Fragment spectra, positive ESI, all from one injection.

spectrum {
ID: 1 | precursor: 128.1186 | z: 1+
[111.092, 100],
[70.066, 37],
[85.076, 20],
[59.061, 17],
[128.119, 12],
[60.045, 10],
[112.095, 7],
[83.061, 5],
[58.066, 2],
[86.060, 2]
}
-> Ion formula C6H14N3+; adduct and structure open. Elutes at 493 s.
Peak formulas, by exact mass: m/z 59.061 C2H7N2+ (loss of C4H7N) | m/z 70.066 C4H8N+ (loss of C2H6N2) | m/z 83.061 C4H7N2+ (loss of C2H7N) | m/z 85.076 C4H9N2+ (loss of C2H5N) | m/z 111.092 C6H11N2+ (loss of NH3) | m/z 128.119 C6H14N3+ (precursor)
Structure candidates for C6H13N3 [M+H]+, most likely first: 0.10 2-(2-methyl-4,5-dihydroimidazol-1-yl)ethanamine, CC1=NCCN1CCN | 0.90 not listed

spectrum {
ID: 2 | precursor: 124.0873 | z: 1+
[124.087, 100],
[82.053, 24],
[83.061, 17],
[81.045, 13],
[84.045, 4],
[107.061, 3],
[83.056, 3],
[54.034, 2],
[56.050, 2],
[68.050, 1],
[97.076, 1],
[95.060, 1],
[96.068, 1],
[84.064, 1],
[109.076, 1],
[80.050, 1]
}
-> Ion formula C6H10N3+; adduct and structure open. Elutes at 494 s.
Peak formulas, by exact mass: m/z 54.034 C3H4N+ (loss of C3H6N2) | m/z 56.050 C3H6N+ (loss of C3H4N2) | m/z 68.050 C4H6N+ (loss of C2H4N2) | m/z 81.045 C4H5N2+ (loss of C2H5N) | m/z 83.061 C4H7N2+ (loss of C2H3N) | m/z 97.076 C5H9N2+ (loss of HCN) | m/z 107.061 C6H7N2+ (loss of NH3) | m/z 124.087 C6H10N3+ (precursor)

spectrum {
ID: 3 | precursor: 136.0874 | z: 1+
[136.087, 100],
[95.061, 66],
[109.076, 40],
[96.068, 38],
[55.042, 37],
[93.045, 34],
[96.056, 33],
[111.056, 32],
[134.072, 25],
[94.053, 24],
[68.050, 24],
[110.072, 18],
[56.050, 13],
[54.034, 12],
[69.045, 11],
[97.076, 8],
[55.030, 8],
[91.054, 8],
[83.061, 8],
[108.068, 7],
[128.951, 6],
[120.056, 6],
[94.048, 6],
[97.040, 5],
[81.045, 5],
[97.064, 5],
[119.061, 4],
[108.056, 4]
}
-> Ion formula C7H10N3+; adduct and structure open. Elutes at 495 s.
Peak formulas, by exact mass: m/z 54.034 C3H4N+ (loss of C4H6N2) | m/z 55.030 C2H3N2+ (loss of C5H7N) | m/z 56.050 C3H6N+ (loss of C4H4N2) | m/z 68.050 C4H6N+ (loss of C3H4N2) | m/z 69.045 C3H5N2+ (loss of C4H5N) | m/z 81.045 C4H5N2+ (loss of C3H5N) | m/z 83.061 C4H7N2+ (loss of C3H3N) | m/z 93.045 C5H5N2+ (loss of C2H5N) | m/z 94.053 C5H6N2+• | m/z 95.061 C5H7N2+ (loss of C2H3N) | m/z 96.056 C4H6N3+ (loss of C3H4) | m/z 97.076 C5H9N2+ (loss of C2HN) | m/z 108.056 C5H6N3+ (loss of C2H4) | m/z 108.068 C6H8N2+• | m/z 109.076 C6H9N2+ (loss of HCN) | m/z 110.072 C5H8N3+ (loss of C2H2) | m/z 119.061 C7H7N2+ (loss of NH3) | m/z 120.056 C6H6N3+ (loss of CH4) | m/z 136.087 C7H10N3+ (precursor)

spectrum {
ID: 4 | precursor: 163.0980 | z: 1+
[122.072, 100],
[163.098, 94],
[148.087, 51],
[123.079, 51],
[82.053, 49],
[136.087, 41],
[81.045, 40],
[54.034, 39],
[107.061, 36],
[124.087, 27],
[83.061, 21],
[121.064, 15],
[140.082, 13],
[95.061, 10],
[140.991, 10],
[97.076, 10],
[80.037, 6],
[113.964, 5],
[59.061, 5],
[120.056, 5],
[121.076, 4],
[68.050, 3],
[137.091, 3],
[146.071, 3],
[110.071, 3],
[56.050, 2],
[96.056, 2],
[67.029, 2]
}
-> Ion formula C8H11N4+; adduct and structure open. Elutes at 496 s.
Peak formulas, by exact mass: m/z 54.034 C3H4N+ | m/z 59.061 C2H7N2+ | m/z 81.045 C4H5N2+ (loss of C4H6N2) | m/z 83.061 C4H7N2+ (loss of C4H4N2) | m/z 95.061 C5H7N2+ (loss of C3H4N2) | m/z 97.076 C5H9N2+ (loss of C3H2N2) | m/z 107.061 C6H7N2+ (loss of C2H4N2) | m/z 120.056 C6H6N3+ (loss of C2H5N) | m/z 121.064 C6H7N3+• | m/z 121.076 C7H9N2+ (loss of CH2N2) | m/z 122.072 C6H8N3+ (loss of C2H3N) | m/z 123.079 C6H9N3+• | m/z 124.087 C6H10N3+ (loss of C2HN) | m/z 136.087 C7H10N3+ (loss of HCN) | m/z 163.098 C8H11N4+ (precursor)

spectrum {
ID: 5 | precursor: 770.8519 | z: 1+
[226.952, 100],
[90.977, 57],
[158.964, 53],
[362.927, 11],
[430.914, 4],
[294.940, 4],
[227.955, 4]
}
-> No confident match or formula. Elutes at 496 s.

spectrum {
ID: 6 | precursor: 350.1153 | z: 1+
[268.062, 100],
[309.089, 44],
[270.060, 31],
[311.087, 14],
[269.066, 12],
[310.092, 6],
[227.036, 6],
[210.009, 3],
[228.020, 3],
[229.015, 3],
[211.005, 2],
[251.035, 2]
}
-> No confident match or formula. Elutes at 498 s.

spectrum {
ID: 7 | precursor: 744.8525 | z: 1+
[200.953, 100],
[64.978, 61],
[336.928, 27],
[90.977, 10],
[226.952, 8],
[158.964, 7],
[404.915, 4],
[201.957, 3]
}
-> Unassigned. Elutes at 499 s.

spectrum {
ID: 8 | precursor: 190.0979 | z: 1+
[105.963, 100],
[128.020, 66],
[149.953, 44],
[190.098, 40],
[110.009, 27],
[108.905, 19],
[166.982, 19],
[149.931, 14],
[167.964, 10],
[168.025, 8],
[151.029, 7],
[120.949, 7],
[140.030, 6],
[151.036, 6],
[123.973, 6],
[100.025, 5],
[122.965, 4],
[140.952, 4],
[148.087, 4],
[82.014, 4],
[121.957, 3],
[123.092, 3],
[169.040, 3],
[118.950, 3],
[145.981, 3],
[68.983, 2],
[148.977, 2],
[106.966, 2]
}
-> Unassigned. Elutes at 507 s.

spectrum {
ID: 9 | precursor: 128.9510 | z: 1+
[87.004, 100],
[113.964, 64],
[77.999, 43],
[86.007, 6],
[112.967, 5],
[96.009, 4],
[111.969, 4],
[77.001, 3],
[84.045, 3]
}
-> No annotation. Elutes at 507 s.

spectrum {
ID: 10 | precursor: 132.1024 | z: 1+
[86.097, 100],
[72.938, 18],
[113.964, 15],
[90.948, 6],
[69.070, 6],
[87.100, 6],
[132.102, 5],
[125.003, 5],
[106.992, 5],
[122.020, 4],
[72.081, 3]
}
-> Ion C6H14NO2+, likely [M+H]+ of C6H13NO2; structure open. Elutes at 536 s.
Peak formulas, by exact mass: m/z 69.070 C5H9+ (loss of CH5NO2) | m/z 86.097 C5H12N+ (loss of CH2O2) | m/z 132.102 C6H14NO2+ (precursor)
Structure candidates for C6H13NO2 [M+H]+, most likely first: 0.15 Leucine, CC(C)CC(N)C(=O)O | 0.12 Isoleucine, CCC(C)C(N)C(=O)O | 0.05 Norleucine, CCCCC(N)C(=O)O | 0.68 not listed

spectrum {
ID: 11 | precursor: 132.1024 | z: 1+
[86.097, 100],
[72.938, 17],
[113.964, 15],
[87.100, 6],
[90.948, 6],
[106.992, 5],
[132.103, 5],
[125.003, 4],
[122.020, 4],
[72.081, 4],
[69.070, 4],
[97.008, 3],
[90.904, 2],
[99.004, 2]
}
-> Ion C6H14NO2+, likely [M+H]+ of C6H13NO2; structure open. Class: Carboxylic acids and derivatives. Elutes at 548 s.
Peak formulas, by exact mass: m/z 86.097 C5H12N+ (loss of CH2O2) | m/z 132.103 C6H14NO2+ (precursor)
Structure candidates for C6H13NO2 [M+H]+, most likely first: 0.15 Leucine, CC(C)CC(N)C(=O)O | 0.12 Isoleucine, CCC(C)C(N)C(=O)O | 0.05 Norleucine, CCCCC(N)C(=O)O | 0.68 not listed

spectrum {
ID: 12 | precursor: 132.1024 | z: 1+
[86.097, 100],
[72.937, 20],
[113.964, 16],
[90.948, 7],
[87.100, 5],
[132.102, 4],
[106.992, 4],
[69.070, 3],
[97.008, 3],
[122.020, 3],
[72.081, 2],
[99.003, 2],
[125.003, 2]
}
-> Ion C6H14NO2+, likely [M+H]+ of C6H13NO2; structure open. Elutes at 565 s.
Peak formulas, by exact mass: m/z 86.097 C5H12N+ (loss of CH2O2) | m/z 132.102 C6H14NO2+ (precursor)
Structure candidates for C6H13NO2 [M+H]+, most likely first: 0.15 Leucine, CC(C)CC(N)C(=O)O | 0.12 Isoleucine, CCC(C)C(N)C(=O)O | 0.05 Norleucine, CCCCC(N)C(=O)O | 0.68 not listed

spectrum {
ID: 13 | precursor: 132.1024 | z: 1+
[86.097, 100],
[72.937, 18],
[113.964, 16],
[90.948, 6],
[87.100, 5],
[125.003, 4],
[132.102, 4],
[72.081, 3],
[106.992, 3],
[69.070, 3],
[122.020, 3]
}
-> Ion C6H14NO2+, likely [M+H]+ of C6H13NO2; structure open. Class: Carboxylic acids and derivatives. Elutes at 576 s.
Peak formulas, by exact mass: m/z 86.097 C5H12N+ (loss of CH2O2) | m/z 132.102 C6H14NO2+ (precursor)
Structure candidates for C6H13NO2 [M+H]+, most likely first: 0.15 Leucine, CC(C)CC(N)C(=O)O | 0.12 Isoleucine, CCC(C)C(N)C(=O)O | 0.05 Norleucine, CCCCC(N)C(=O)O | 0.68 not listed

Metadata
Organism: Homo sapiens
Instrument: Q Exactive
Study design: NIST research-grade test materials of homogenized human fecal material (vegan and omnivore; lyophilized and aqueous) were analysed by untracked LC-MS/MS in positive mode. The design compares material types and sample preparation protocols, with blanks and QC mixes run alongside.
Material: feces
Extract: methanol-water (1:1)
Treatment: vegan diet
Material form: aqueous
Method: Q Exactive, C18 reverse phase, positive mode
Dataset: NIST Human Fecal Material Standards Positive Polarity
